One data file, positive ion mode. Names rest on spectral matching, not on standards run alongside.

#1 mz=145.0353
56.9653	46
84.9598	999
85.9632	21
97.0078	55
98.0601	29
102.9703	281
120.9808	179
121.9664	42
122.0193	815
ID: No annotation. Eluted at 1.2 min.

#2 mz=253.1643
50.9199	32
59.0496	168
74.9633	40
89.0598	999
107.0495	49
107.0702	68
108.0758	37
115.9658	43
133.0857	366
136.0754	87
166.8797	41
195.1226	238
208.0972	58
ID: C11H25O6+; most likely C11H24O6 as [M+H]+. No structure assigned. Class: Organooxygen compounds. Eluted at 1.4 min.
Possible structures for C11H24O6 [M+H]+ (probability): CC(CO)OCCOCCOCCOCCO (in silico): 0.11; other: 0.89
Peak assignments: 195.1226 C8H19O5+ (C3H6O lost); 133.0857 C6H13O3+ (C5H12O3 lost); 107.0702 C4H11O3+ (C7H14O3 lost); 107.0495 C7H7O+ (C4H18O5 lost); 89.0598 C4H9O2+ (C7H16O4 lost); 59.0496 C3H7O+ (C8H18O5 lost)

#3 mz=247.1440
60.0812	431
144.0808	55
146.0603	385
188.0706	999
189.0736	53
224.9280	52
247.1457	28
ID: [M+H]+, C14H18N2O2, C[N+](C)(C)C(Cc1c[nH]c2ccccc12)C(=O)[O-], Hypaphorine [level 2] Isomers are not excluded. Belongs to Organic acids and derivatives > Carboxylic acids and derivatives. Eluted at 1.2 min.
Peak assignments: 247.1457 C14H19N2O2+ (precursor); 188.0706 C11H10NO2+ (C3H9N lost); 146.0603 C9H8NO+ (C5H11NO lost); 144.0808 C10H10N+ (C4H9NO2 lost); 60.0812 C3H10N+ protonated trimethylamine

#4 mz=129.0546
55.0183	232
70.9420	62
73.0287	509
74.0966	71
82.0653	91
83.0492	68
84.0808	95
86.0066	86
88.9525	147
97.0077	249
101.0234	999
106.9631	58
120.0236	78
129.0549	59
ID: The ion is C6H9O3+. Eluted at 1.3 min.
Peak assignments: 129.0549 C6H9O3+ (precursor); 101.0234 C4H5O3+ (C2H4 lost); 83.0492 C5H7O+ (CH2O2 lost); 73.0287 C3H5O2+ (C3H4O lost); 55.0183 C3H3O+ (C3H6O2 lost)

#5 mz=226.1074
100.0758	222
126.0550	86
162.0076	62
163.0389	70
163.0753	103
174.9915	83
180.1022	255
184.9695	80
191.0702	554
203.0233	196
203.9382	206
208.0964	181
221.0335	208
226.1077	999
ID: The ion is C11H16NO4+. Eluted at 1.2 min.
Peak assignments: 226.1077 C11H16NO4+ (precursor); 208.0964 C11H14NO3+ (H2O lost); 191.0702 C11H11O3+ (H2O + NH3 lost); 180.1022 C10H14NO2+ (CH2O2 lost); 163.0753 C10H11O2+ (CH5NO2 lost); 163.0389 C9H7O3+ (C2H9NO lost); 126.0550 C6H8NO2+ (C5H8O2 lost); 100.0758 C5H10NO+ (C6H6O3 lost)

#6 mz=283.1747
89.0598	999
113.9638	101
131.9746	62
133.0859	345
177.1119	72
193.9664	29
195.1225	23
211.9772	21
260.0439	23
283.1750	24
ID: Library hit: Hexaethylene glycol; C12H26O7; [M+H]+; OCCOCCOCCOCCOCCOCCO. Class: Organic oxygen compounds > Organooxygen compounds. Eluted at 1.4 min.
Peak assignments: 283.1750 C12H27O7+ (precursor); 195.1225 C8H19O5+ (C4H8O2 lost); 177.1119 C8H17O4+ (C4H10O3 lost); 133.0859 C6H13O3+ (C6H14O4 lost); 89.0598 C4H9O2+ (C8H18O5 lost)

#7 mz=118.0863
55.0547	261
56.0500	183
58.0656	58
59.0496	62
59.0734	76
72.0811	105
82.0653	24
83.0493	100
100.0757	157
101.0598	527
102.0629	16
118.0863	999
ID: Formula C5H11NO2, ion [M+H]+. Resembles 5-aminopentanoate (NCCCCC(=O)O) but not peak for peak; possibly an isomer. The isomer 3-Amino-2,2-dimethylpropanoic acid (CC(C)(CN)C(=O)O) fits about as well. Class: Carboxylic acids and derivatives. Eluted at 1.2 min.
Peak assignments: 118.0863 C5H12NO2+ (precursor); 101.0598 C5H9O2+ (NH3 lost); 100.0757 C5H10NO+ (H2O lost); 83.0493 C5H7O+ (H2O + NH3 lost); 82.0653 C5H8N+ (2 H2O lost); 72.0811 C4H10N+ (CH2O2 lost); 59.0496 C3H7O+ (C2H5NO lost); 58.0656 C3H8N+ (C2H4O2 lost); 56.0500 C3H6N+ (C2H6O2 lost); 55.0547 C4H7+ (CH5NO2 lost)

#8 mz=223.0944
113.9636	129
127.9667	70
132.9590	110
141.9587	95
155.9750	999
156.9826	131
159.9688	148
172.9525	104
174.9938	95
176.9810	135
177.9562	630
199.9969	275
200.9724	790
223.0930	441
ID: Unknown. Eluted at 1.3 min.

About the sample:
Organism or sample type: Homo sapiens
Acquired on: Q Exactive
Preparation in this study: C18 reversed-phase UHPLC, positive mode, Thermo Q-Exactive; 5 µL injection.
This injection: method: C18 reversed-phase, positive mode, Q Exactive; time: 16:00
Data set: SEED - - part 1 Jan 2018
Tags: SEED, Human
